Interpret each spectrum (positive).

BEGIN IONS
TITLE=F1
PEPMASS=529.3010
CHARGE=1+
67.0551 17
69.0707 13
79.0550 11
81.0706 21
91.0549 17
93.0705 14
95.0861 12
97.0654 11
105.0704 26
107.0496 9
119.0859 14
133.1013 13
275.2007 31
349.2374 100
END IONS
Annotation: Ion formula C27H45O10+; adduct and structure open. (p = 0.95). CE 27.5.
Fragment ions: 349.2374 C21H33O4+ | 275.2007 C18H27O2+ | 133.1013 C10H13+ | 119.0859 C9H11+ | 107.0496 C7H7O+ | 105.0704 C8H9+ | 97.0654 C6H9O+ | 95.0861 C7H11+ | 93.0705 C7H9+ | 91.0549 C7H7+ | 81.0706 C6H9+ | 79.0550 C6H7+ | 69.0707 C5H9+ | 67.0551 C5H7+

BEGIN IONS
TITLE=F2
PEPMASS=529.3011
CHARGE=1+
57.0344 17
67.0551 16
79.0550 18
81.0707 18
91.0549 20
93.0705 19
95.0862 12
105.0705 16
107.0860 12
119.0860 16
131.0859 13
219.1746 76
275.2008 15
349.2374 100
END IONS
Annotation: Ion formula C27H45O10+; adduct and structure open. (p = 0.98). CE 27.5.
Fragment ions: 349.2374 C21H33O4+ | 275.2008 C18H27O2+ | 219.1746 C15H23O+ | 131.0859 C10H11+ | 119.0860 C9H11+ | 107.0860 C8H11+ | 105.0705 C8H9+ | 95.0862 C7H11+ | 93.0705 C7H9+ | 91.0549 C7H7+ | 81.0707 C6H9+ | 79.0550 C6H7+ | 67.0551 C5H7+ | 57.0344 C3H5O+

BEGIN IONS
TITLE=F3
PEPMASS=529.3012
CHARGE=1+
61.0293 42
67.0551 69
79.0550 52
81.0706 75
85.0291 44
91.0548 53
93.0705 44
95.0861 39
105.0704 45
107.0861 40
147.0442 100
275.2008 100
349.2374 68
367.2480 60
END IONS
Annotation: Ion formula C27H45O10+; adduct and structure open. (p = 0.95). CE 27.5.
Fragment ions: 367.2480 C21H35O5+ | 349.2374 C21H33O4+ | 275.2008 C18H27O2+ | 147.0442 C9H7O2+ | 107.0861 C8H11+ | 105.0704 C8H9+ | 95.0861 C7H11+ | 93.0705 C7H9+ | 91.0548 C7H7+ | 85.0291 C4H5O2+ | 81.0706 C6H9+ | 79.0550 C6H7+ | 67.0551 C5H7+ | 61.0293 C2H5O2+
Structure candidates for C27H44O10 [M+H]+, most likely first: CCC=CCC1C(=O)C=CC1CCCCCCCC(=O)OCC(O)COC1OC(CO)C(O)C(O)C1O, p=11% | none of these, p=89%

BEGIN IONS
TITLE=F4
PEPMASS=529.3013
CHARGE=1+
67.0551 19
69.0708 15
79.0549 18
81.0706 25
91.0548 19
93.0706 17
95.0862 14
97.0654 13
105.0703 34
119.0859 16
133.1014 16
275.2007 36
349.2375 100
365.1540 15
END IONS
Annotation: Ion formula C27H45O10+; adduct and structure open. (p = 0.95). CE 27.5.
Fragment ions: 349.2375 C21H33O4+ | 275.2007 C18H27O2+ | 133.1014 C10H13+ | 119.0859 C9H11+ | 105.0703 C8H9+ | 97.0654 C6H9O+ | 95.0862 C7H11+ | 93.0706 C7H9+ | 91.0548 C7H7+ | 81.0706 C6H9+ | 79.0549 C6H7+ | 69.0708 C5H9+ | 67.0551 C5H7+
Structure candidates for C27H44O10 [M+H]+, most likely first: CCC=CCC1C(=O)C=CC1CCCCCCCC(=O)OCC(O)COC1OC(CO)C(O)C(O)C1O, p=11% | none of these, p=89%

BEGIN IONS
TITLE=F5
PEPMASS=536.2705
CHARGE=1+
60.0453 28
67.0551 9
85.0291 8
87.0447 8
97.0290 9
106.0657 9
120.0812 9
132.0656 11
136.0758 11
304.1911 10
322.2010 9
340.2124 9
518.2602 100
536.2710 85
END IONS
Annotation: Ion formula C24H42NO12+; adduct and structure open. (p = 0.93). CE 27.5.
Fragment ions: 536.2710 C24H42NO12+ precursor | 518.2602 C24H40NO11+ | 340.2124 C18H30NO5+ | 136.0758 C8H10NO+ | 132.0656 C5H10NO3+ | 120.0812 C8H10N+ | 106.0657 C7H8N+ | 97.0290 C5H5O2+ | 87.0447 C4H7O2+ | 85.0291 C4H5O2+ | 67.0551 C5H7+ | 60.0453 C2H6NO+

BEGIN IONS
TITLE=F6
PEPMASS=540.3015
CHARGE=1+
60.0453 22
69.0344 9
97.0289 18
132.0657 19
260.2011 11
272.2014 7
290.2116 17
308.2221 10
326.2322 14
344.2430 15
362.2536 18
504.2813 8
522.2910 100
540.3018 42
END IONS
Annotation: Ion C24H46NO12+, likely [M+H]+ of C24H45NO12; structure open. (p = 0.95). CE 27.5.
Fragment ions: 540.3018 C24H46NO12+ precursor | 522.2910 C24H44NO11+ | 504.2813 C24H42NO10+ | 290.2116 C18H28NO2+ | 272.2014 C18H26NO+ | 260.2011 C17H26NO+ | 132.0657 C5H10NO3+ | 97.0289 C5H5O2+ | 69.0344 C4H5O+ | 60.0453 C2H6NO+

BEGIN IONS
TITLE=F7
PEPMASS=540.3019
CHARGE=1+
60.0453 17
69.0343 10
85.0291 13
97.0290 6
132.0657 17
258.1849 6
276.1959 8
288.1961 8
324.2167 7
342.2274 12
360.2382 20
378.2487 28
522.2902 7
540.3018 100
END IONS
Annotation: Ion C24H46NO12+, likely [M+H]+ of C24H45NO12; structure open. Class: Fatty Acyls. (p = 0.99). CE 27.5.
Fragment ions: 540.3018 C24H46NO12+ precursor | 378.2487 C18H36NO7+ | 360.2382 C18H34NO6+ | 288.1961 C18H26NO2+ | 276.1959 C17H26NO2+ | 132.0657 C5H10NO3+ | 97.0290 C5H5O2+ | 85.0291 C4H5O2+ | 69.0343 C4H5O+ | 60.0453 C2H6NO+

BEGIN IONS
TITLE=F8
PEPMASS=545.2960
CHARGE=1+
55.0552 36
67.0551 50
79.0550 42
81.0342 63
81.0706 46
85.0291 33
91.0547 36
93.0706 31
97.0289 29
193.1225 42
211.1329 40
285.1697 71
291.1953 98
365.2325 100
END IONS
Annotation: Ion formula C27H45O11+; adduct and structure open. (p = 0.96). CE 27.5.
Fragment ions: 365.2325 C21H33O5+ | 285.1697 C15H25O5+ | 211.1329 C12H19O3+ | 193.1225 C12H17O2+ | 97.0289 C5H5O2+ | 93.0706 C7H9+ | 91.0547 C7H7+ | 85.0291 C4H5O2+ | 81.0706 C6H9+ | 81.0342 C5H5O+ | 79.0550 C6H7+ | 67.0551 C5H7+ | 55.0552 C4H7+

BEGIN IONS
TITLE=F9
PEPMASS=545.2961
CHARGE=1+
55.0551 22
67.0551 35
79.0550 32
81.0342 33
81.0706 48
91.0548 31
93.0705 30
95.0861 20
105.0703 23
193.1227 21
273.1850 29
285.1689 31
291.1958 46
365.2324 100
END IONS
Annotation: Ion formula C27H45O11+; adduct and structure open. (p = 0.96). CE 27.5.
Fragment ions: 365.2324 C21H33O5+ | 291.1958 C18H27O3+ | 273.1850 C18H25O2+ | 193.1227 C12H17O2+ | 105.0703 C8H9+ | 95.0861 C7H11+ | 93.0705 C7H9+ | 91.0548 C7H7+ | 81.0706 C6H9+ | 81.0342 C5H5O+ | 79.0550 C6H7+ | 67.0551 C5H7+ | 55.0551 C4H7+

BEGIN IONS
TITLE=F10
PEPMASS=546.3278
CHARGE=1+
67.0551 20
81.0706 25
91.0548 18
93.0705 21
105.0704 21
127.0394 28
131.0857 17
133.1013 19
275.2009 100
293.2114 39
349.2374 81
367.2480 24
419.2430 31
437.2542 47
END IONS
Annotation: Ion C27H48NO10+, likely [M+NH4]+ of C27H44O10; structure open. Class: Fatty Acyls. (p = 0.96). CE 27.5.
Fragment ions: 437.2542 C24H37O7+ | 419.2430 C24H35O6+ | 367.2480 C21H35O5+ | 349.2374 C21H33O4+ | 293.2114 C18H29O3+ | 275.2009 C18H27O2+ | 133.1013 C10H13+ | 131.0857 C10H11+ | 127.0394 C6H7O3+ | 105.0704 C8H9+ | 93.0705 C7H9+ | 91.0548 C7H7+ | 81.0706 C6H9+ | 67.0551 C5H7+

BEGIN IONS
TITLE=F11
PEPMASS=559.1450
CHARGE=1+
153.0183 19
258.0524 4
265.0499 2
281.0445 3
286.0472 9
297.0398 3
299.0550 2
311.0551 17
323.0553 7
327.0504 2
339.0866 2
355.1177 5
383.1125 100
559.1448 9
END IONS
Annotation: Ion C27H27O13+, likely [M+H]+ of C27H26O13; structure open. (p = 0.72). CE 27.5.
Fragment ions: 559.1448 C27H27O13+ precursor | 383.1125 C21H19O7+ | 355.1177 C20H19O6+ | 323.0553 C18H11O6+ | 311.0551 C17H11O6+ | 153.0183 C7H5O4+

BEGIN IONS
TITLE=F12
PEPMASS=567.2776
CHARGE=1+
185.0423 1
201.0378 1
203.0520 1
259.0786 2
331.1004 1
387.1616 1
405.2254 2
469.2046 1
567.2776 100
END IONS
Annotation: Ion C27H44NaO11+, likely [M+Na]+ of C27H44O11; structure open. (p = 0.98). CE 27.5.
Fragment ions: 567.2776 C27H44NaO11+ precursor | 469.2046 C21H34NaO10+ | 405.2254 C21H34NaO6+ | 331.1004 C12H20NaO9+ | 259.0786 C9H16NaO7+ | 201.0378 C6H10NaO6+ | 185.0423 C6H10NaO5+

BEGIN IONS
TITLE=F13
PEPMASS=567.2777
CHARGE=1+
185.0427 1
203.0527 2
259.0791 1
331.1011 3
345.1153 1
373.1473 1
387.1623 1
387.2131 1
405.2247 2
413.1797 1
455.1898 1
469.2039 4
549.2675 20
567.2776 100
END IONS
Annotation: Ion C27H44NaO11+, likely [M+Na]+ of C27H44O11; structure open. (p = 0.98). CE 27.5.
Fragment ions: 567.2776 C27H44NaO11+ precursor | 549.2675 C27H42NaO10+ | 455.1898 C20H32NaO10+ | 373.1473 C15H26NaO9+ | 331.1011 C12H20NaO9+ | 259.0791 C9H16NaO7+ | 203.0527 C6H12NaO6+

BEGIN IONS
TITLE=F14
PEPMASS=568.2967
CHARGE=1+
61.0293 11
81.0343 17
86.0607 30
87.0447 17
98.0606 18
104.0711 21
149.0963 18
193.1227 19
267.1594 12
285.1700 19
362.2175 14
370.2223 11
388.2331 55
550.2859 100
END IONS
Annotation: Ion formula C25H46NO13+; adduct and structure open. (p = 0.97). CE 27.5.
Fragment ions: 550.2859 C25H44NO12+ | 388.2331 C19H34NO7+ | 362.2175 C17H32NO7+ | 285.1700 C15H25O5+ | 267.1594 C15H23O4+ | 193.1227 C12H17O2+ | 149.0963 C10H13O+ | 104.0711 C4H10NO2+ | 98.0606 C5H8NO+ | 87.0447 C4H7O2+ | 86.0607 C4H8NO+ | 81.0343 C5H5O+ | 61.0293 C2H5O2+

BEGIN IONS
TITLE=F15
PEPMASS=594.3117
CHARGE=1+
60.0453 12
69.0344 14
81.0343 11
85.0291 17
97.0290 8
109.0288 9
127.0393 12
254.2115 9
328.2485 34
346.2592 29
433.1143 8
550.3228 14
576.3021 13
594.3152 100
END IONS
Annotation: Ion C27H48NO13+, likely [M+H]+ of C27H47NO13; structure open. (p = 0.97). CE 27.5.
Fragment ions: 594.3152 C27H48NO13+ precursor | 576.3021 C27H46NO12+ | 550.3228 C26H48NO11+ | 346.2592 C18H36NO5+ | 328.2485 C18H34NO4+ | 254.2115 C15H28NO2+ | 127.0393 C6H7O3+ | 109.0288 C6H5O2+ | 97.0290 C5H5O2+ | 85.0291 C4H5O2+ | 81.0343 C5H5O+ | 69.0344 C4H5O+ | 60.0453 C2H6NO+

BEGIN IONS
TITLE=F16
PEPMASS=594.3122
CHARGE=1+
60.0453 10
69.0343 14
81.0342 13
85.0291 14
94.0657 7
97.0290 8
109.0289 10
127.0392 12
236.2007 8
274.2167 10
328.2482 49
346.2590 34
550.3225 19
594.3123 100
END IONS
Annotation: Ion C27H48NO13+, likely [M+H]+ of C27H47NO13; structure open. (p = 0.98). CE 27.5.
Fragment ions: 594.3123 C27H48NO13+ precursor | 550.3225 C26H48NO11+ | 346.2590 C18H36NO5+ | 328.2482 C18H34NO4+ | 274.2167 C18H28NO+ | 236.2007 C15H26NO+ | 127.0392 C6H7O3+ | 109.0289 C6H5O2+ | 97.0290 C5H5O2+ | 94.0657 C6H8N+ | 85.0291 C4H5O2+ | 81.0342 C5H5O+ | 69.0343 C4H5O+ | 60.0453 C2H6NO+

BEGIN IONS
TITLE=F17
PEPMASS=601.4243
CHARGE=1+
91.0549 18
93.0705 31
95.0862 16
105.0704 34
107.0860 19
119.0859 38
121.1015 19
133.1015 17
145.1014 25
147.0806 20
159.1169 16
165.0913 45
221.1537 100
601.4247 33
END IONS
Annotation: Ion formula C40H57O4+; adduct and structure open. Class: Prenol lipids. (p = 0.98). CE 27.5.
Fragment ions: 601.4247 C40H57O4+ precursor | 221.1537 C14H21O2+ | 165.0913 C10H13O2+ | 159.1169 C12H15+ | 147.0806 C10H11O+ | 145.1014 C11H13+ | 133.1015 C10H13+ | 121.1015 C9H13+ | 119.0859 C9H11+ | 107.0860 C8H11+ | 105.0704 C8H9+ | 95.0862 C7H11+ | 93.0705 C7H9+ | 91.0549 C7H7+

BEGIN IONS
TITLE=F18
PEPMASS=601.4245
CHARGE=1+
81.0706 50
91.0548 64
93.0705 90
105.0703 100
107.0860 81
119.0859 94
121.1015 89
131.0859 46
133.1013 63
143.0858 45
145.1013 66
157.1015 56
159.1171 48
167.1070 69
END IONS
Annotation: Ion formula C40H57O4+; adduct and structure open. Class: Prenol lipids. (p = 0.99). CE 27.5.
Fragment ions: 167.1070 C10H15O2+ | 159.1171 C12H15+ | 157.1015 C12H13+ | 145.1013 C11H13+ | 143.0858 C11H11+ | 133.1013 C10H13+ | 131.0859 C10H11+ | 121.1015 C9H13+ | 119.0859 C9H11+ | 107.0860 C8H11+ | 105.0703 C8H9+ | 93.0705 C7H9+ | 91.0548 C7H7+ | 81.0706 C6H9+

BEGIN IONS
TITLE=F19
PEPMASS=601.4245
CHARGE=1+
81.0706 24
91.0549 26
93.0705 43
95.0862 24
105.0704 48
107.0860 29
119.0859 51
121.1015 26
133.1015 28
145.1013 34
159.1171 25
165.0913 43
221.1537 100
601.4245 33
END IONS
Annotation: Ion formula C40H57O4+; adduct and structure open. Class: Prenol lipids. (p = 0.98). CE 27.5.
Fragment ions: 601.4245 C40H57O4+ precursor | 221.1537 C14H21O2+ | 165.0913 C10H13O2+ | 159.1171 C12H15+ | 145.1013 C11H13+ | 133.1015 C10H13+ | 121.1015 C9H13+ | 119.0859 C9H11+ | 107.0860 C8H11+ | 105.0704 C8H9+ | 95.0862 C7H11+ | 93.0705 C7H9+ | 91.0549 C7H7+ | 81.0706 C6H9+

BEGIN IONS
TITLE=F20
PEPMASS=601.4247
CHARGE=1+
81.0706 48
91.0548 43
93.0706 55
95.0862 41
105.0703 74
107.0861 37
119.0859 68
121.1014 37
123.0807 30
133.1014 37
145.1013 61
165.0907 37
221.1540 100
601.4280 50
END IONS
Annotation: Ion formula C40H57O4+; adduct and structure open. Class: Prenol lipids. (p = 0.98). CE 27.5.
Fragment ions: 601.4280 C40H57O4+ precursor | 221.1540 C14H21O2+ | 165.0907 C10H13O2+ | 145.1013 C11H13+ | 133.1014 C10H13+ | 123.0807 C8H11O+ | 121.1014 C9H13+ | 119.0859 C9H11+ | 107.0861 C8H11+ | 105.0703 C8H9+ | 95.0862 C7H11+ | 93.0706 C7H9+ | 91.0548 C7H7+ | 81.0706 C6H9+

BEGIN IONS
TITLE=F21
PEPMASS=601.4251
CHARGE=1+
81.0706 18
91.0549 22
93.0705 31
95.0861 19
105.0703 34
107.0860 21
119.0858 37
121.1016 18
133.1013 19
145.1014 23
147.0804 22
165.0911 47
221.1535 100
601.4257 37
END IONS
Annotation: Ion formula C40H57O4+; adduct and structure open. Class: Prenol lipids. (p = 1.00). CE 27.5.
Fragment ions: 601.4257 C40H57O4+ precursor | 221.1535 C14H21O2+ | 165.0911 C10H13O2+ | 147.0804 C10H11O+ | 145.1014 C11H13+ | 133.1013 C10H13+ | 121.1016 C9H13+ | 119.0858 C9H11+ | 107.0860 C8H11+ | 105.0703 C8H9+ | 95.0861 C7H11+ | 93.0705 C7H9+ | 91.0549 C7H7+ | 81.0706 C6H9+

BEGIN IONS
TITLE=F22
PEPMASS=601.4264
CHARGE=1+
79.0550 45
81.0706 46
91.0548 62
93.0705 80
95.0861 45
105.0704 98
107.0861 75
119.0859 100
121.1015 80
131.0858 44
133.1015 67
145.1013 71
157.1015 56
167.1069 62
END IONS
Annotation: Ion formula C40H57O4+; adduct and structure open. Class: Prenol lipids. (p = 1.00). CE 27.5.
Fragment ions: 167.1069 C10H15O2+ | 157.1015 C12H13+ | 145.1013 C11H13+ | 133.1015 C10H13+ | 131.0858 C10H11+ | 121.1015 C9H13+ | 119.0859 C9H11+ | 107.0861 C8H11+ | 105.0704 C8H9+ | 95.0861 C7H11+ | 93.0705 C7H9+ | 91.0548 C7H7+ | 81.0706 C6H9+ | 79.0550 C6H7+

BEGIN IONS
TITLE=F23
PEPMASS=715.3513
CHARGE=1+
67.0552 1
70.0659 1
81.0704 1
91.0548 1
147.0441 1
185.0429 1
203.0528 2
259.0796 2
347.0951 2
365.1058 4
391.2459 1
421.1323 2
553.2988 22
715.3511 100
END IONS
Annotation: Ion C33H56NaO15+, likely [M+Na]+ of C33H56O15; structure open. (p = 0.96). CE 27.5.
Fragment ions: 715.3511 C33H56NaO15+ precursor | 553.2988 C27H46NaO10+ | 421.1323 C15H26NaO12+ | 391.2459 C21H36NaO5+ | 365.1058 C12H22NaO11+ | 347.0951 C12H20NaO10+ | 259.0796 C9H16NaO7+ | 203.0528 C6H12NaO6+

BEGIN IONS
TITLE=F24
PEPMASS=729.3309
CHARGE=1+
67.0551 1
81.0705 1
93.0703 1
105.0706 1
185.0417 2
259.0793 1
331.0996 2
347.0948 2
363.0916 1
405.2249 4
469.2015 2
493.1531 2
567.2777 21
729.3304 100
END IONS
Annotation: Ion C33H54NaO16+, likely [M+Na]+ of C33H54O16; structure open. (p = 0.96). CE 27.5.
Fragment ions: 729.3304 C33H54NaO16+ precursor | 567.2777 C27H44NaO11+ | 493.1531 C18H30NaO14+ | 405.2249 C21H34NaO6+ | 363.0916 C12H20NaO11+ | 259.0793 C9H16NaO7+ | 185.0417 C6H10NaO5+ | 81.0705 C6H9+ | 67.0551 C5H7+

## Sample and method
Organism listed for the study: Broussonetia papyrifera
Acquired on: Q Exactive
Study: Reference metabolome of Broussonetia papyrifera, several tissues, redundant spectra removed
